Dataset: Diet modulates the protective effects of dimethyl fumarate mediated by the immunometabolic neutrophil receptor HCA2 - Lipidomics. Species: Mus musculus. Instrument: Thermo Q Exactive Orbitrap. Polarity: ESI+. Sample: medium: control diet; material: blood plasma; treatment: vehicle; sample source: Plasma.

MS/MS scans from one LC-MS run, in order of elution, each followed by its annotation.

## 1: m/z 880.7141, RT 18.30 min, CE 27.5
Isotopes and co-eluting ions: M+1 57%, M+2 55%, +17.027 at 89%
1) {86.0968, 5%} <C5H12N+>
2) {91.9497, 16%}
3) {91.9554, 9%}
4) {92.9764, 4%}
5) {184.0739, 100%} <C5H15NO4P+>
6) {226.9003, 5%}
7) {235.9595, 5%}
8) {367.1530, 5%}
9) {607.9800, 5%}
10) {617.3834, 5%}
11) {698.6199, 5%} <C42H85NO4P+ loss of C10H14O3>
12) {729.8944, 5%}
13) {816.3507, 5%}
Which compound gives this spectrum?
[M+H]+ of PC O-44:4, C52H98NO7P (rule-based lipid annotation). Only the total of carbons and double bonds is known.

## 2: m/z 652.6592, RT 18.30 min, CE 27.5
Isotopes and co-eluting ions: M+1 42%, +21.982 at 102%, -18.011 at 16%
1) {57.0707, 4%}
2) {60.0447, 16%}
3) {67.0543, 4%}
4) {91.9506, 19%}
5) {95.0857, 7%} <C7H11+>
6) {98.0415, 5%}
7) {109.1020, 6%} <C8H13+>
8) {266.2846, 29%} <C18H36N+>
9) {284.2957, 51%} <C18H38NO+>
10) {302.3083, 7%} <C18H40NO2+>
11) {368.3891, 29%} <C24H50NO+>
12) {426.0880, 5%}
13) {616.6384, 8%} <C42H82NO+ loss of 2 H2O>
14) {634.6513, 100%} <C42H84NO2+ loss of H2O>
What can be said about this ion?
Lipid Cer 42:0;O2 (C42H85NO3, [M+H]+), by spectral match.

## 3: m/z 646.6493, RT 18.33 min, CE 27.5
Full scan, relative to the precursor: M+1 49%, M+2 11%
1) {91.9515, 8%}
2) {98.9696, 1%}
3) {107.0862, 1%}
4) {135.1183, 1%}
5) {244.8647, 2%}
6) {252.2694, 10%} <C17H34N+>
7) {264.2694, 100%} <C18H34N+>
8) {278.2851, 2%}
9) {282.2805, 15%} <C18H36NO+>
10) {344.0341, 1%}
11) {382.4044, 3%}
12) {384.0729, 1%}
13) {518.6038, 2%}
Annotation?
Lipid: Cer 18:1;O2/25:0 (C43H85NO3, [M+H-H2O]+).

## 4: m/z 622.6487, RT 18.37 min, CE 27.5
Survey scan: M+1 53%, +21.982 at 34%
1) {59.0379, 4%}
2) {68.0833, 4%}
3) {83.0862, 6%} <C6H11+>
4) {86.0880, 7%}
5) {91.9476, 8%}
6) {91.9537, 18%}
7) {111.1175, 6%} <C8H15+>
8) {201.9312, 6%}
9) {268.3004, 100%} <C18H38N+>
10) {286.3129, 14%} <C18H40NO+>
11) {354.3741, 31%} <C23H48NO+>
12) {400.9852, 5%}
13) {437.5342, 6%}
14) {461.8932, 6%}
15) {604.6435, 35%} <C41H82NO+ loss of H2O>
16) {608.7458, 7%}
Which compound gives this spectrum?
Ion C41H84NO2+, likely [M+H]+ of C41H83NO2; structure open. Class: Fatty Acyls. Confidence 0.95.
Structure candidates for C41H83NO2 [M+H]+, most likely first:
CCCCCCCCCCCCCCCCCCCCCCC(=O)NC(C)C(O)CCCCCCCCCCCCCCC (in silico): 0.19
none of these: 0.81

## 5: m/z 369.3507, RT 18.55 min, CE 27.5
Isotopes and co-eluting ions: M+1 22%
1) {63.0065, 7%}
2) {81.0704, 13%} <C6H9+>
3) {91.9526, 8%}
4) {95.0858, 18%} <C7H11+>
5) {107.0856, 11%} <C8H11+>
6) {109.1021, 9%} <C8H13+>
7) {121.1018, 13%} <C9H13+>
8) {135.1171, 16%} <C10H15+>
9) {147.1176, 23%} <C11H15+>
10) {149.1330, 10%} <C11H17+>
11) {161.1331, 22%} <C12H17+>
12) {184.1736, 8%}
13) {189.1634, 10%} <C14H21+ loss of C13H24>
14) {215.1792, 12%} <C16H23+ loss of C11H22>
15) {225.2285, 11%}
16) {369.3519, 100%} <C27H45+ precursor>
Best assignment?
Ion formula C27H45+; adduct and structure open. May be an in-source fragment. Confidence 1.00.

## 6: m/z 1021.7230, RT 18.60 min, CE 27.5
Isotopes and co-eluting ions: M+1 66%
1) {79.0545, 8%} <C6H7+>
2) {81.0704, 8%} <C6H9+>
3) {91.0547, 10%} <C7H7+>
4) {91.9482, 9%}
5) {91.9544, 16%}
6) {93.0706, 9%} <C7H9+>
7) {105.0706, 8%} <C8H9+>
8) {107.0861, 6%} <C8H11+>
9) {131.0861, 7%} <C10H11+>
10) {133.1022, 8%} <C10H13+>
11) {145.1018, 6%} <C11H13+>
12) {323.3221, 6%}
13) {351.2302, 12%} <C22H32NaO2+>
14) {370.4330, 6%}
15) {500.2830, 6%}
16) {693.4873, 65%}
17) {717.4828, 32%} <C47H66NaO4+>
18) {1021.7300, 100%} <C67H98NaO6+ precursor>
What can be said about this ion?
Ion formula probably C67H98NaO6+.

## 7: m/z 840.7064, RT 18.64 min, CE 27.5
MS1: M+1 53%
1) {67.0544, 47%} <C5H7+>
2) {69.0701, 22%} <C5H9+>
3) {79.0544, 26%} <C6H7+>
4) {81.0702, 74%} <C6H9+>
5) {83.0858, 35%} <C6H11+>
6) {91.9515, 100%}
7) {93.0702, 40%} <C7H9+>
8) {95.0859, 81%} <C7H11+>
9) {109.1016, 44%} <C8H13+>
10) {119.0868, 21%} <C9H11+>
11) {121.1021, 41%} <C9H13+>
12) {123.1173, 54%} <C9H15+>
13) {133.1020, 22%} <C10H13+>
14) {135.1175, 46%} <C10H15+>
15) {337.2742, 47%} <C21H37O3+>
16) {543.4390, 37%} <C35H59O4+>
17) {545.4547, 35%} <C35H61O4+>
18) {599.5039, 35%} <C39H67O4+>
Annotation?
triacylglycerol; TG 50:6; C53H90O6; [M+NH4]+.

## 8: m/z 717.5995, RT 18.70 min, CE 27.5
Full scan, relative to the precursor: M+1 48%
1) {57.0703, 10%} <C4H9+>
2) {71.0858, 6%} <C5H11+>
3) {76.1043, 3%}
4) {81.0702, 5%} <C6H9+>
5) {83.0858, 6%} <C6H11+>
6) {85.1014, 5%} <C6H13+>
7) {91.9521, 15%}
8) {95.0860, 12%} <C7H11+>
9) {109.1019, 6%} <C8H13+>
10) {183.1753, 13%} <C12H23O+>
11) {211.2057, 6%} <C14H27O+>
12) {439.3824, 15%} <C27H51O4+>
13) {461.3610, 11%} <C27H50NaO4+>
14) {467.4128, 12%} <C29H55O4+>
15) {489.3911, 12%} <C29H54NaO4+>
16) {495.4422, 37%}
17) {517.4247, 28%} <C31H58NaO4+>
18) {717.6024, 100%} <C43H82NaO6+ precursor>
Which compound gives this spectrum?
Ion C43H82NaO6+, likely [M+Na]+ of C43H82O6; structure open. Confidence 0.98.

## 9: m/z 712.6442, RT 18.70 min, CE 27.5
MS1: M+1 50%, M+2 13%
1) {57.0704, 32%} <C4H9+>
2) {67.0545, 7%} <C5H7+>
3) {71.0858, 34%} <C5H11+>
4) {81.0702, 16%} <C6H9+>
5) {83.0859, 16%} <C6H11+>
6) {85.1015, 26%} <C6H13+>
7) {91.9527, 10%}
8) {95.0858, 37%} <C7H11+>
9) {97.1016, 9%} <C7H13+>
10) {109.1017, 28%} <C8H13+>
11) {123.1175, 11%} <C9H15+>
12) {165.1647, 7%} <C12H21+>
13) {183.1749, 41%} <C12H23O+>
14) {211.2070, 11%} <C14H27O+>
15) {239.2369, 9%} <C16H31O+>
16) {439.3788, 48%} <C27H51O4+>
17) {467.4110, 39%} <C29H55O4+>
18) {495.4423, 100%} <C31H59O4+>
Best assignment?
Level 3: TG 40:0 | C43H82O6 | [M+NH4]+.

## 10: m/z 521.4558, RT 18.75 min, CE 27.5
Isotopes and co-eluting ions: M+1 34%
1) {55.0547, 23%} <C4H7+>
2) {57.0703, 78%} <C4H9+>
3) {67.0546, 22%} <C5H7+>
4) {69.0702, 34%} <C5H9+>
5) {71.0858, 47%} <C5H11+>
6) {73.0960, 19%}
7) {81.0702, 58%} <C6H9+>
8) {83.0858, 64%} <C6H11+>
9) {85.1015, 49%} <C6H13+>
10) {91.9492, 70%}
11) {95.0859, 83%} <C7H11+>
12) {109.1016, 75%} <C8H13+>
13) {123.1174, 33%} <C9H15+>
14) {130.8788, 23%}
15) {135.1173, 21%} <C10H15+>
16) {183.1748, 25%} <C12H23O+>
17) {212.0069, 20%}
18) {521.4575, 100%} <C33H61O4+ precursor>
What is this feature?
Ion C33H61O4+, likely [M+H-H2O]+ of C33H62O5; structure open. Confidence 0.93.

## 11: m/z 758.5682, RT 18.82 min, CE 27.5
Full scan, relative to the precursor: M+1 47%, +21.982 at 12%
1) {71.9878, 3%}
2) {75.8792, 4%}
3) {91.9524, 11%}
4) {184.0739, 100%} <C5H15NO4P+>
What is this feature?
Ion C42H81NO8P+, likely [M+H]+ of C42H80NO8P; structure open. Class: Glycerophospholipids. Confidence 0.97.

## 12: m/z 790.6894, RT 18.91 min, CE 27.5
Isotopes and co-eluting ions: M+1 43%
1) {67.0546, 17%} <C5H7+>
2) {69.0702, 18%} <C5H9+>
3) {71.0859, 17%} <C5H11+>
4) {81.0702, 41%} <C6H9+>
5) {83.0857, 22%} <C6H11+>
6) {91.9511, 100%}
7) {95.0859, 50%} <C7H11+>
8) {97.1016, 22%} <C7H13+>
9) {109.1017, 30%} <C8H13+>
10) {121.1016, 19%} <C9H13+>
11) {183.1755, 16%} <C12H23O+>
12) {184.0742, 18%}
13) {263.2368, 16%} <C18H31O+>
14) {491.4102, 30%} <C31H55O4+>
15) {493.4267, 67%} <C31H57O4+>
16) {519.4434, 47%} <C33H59O4+>
17) {573.4882, 20%} <C37H65O4+>
18) {601.5188, 20%} <C39H69O4+ loss of C10H23NO2>
What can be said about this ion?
Level 3: TG 46:3 | C49H88O6 | [M+NH4]+.
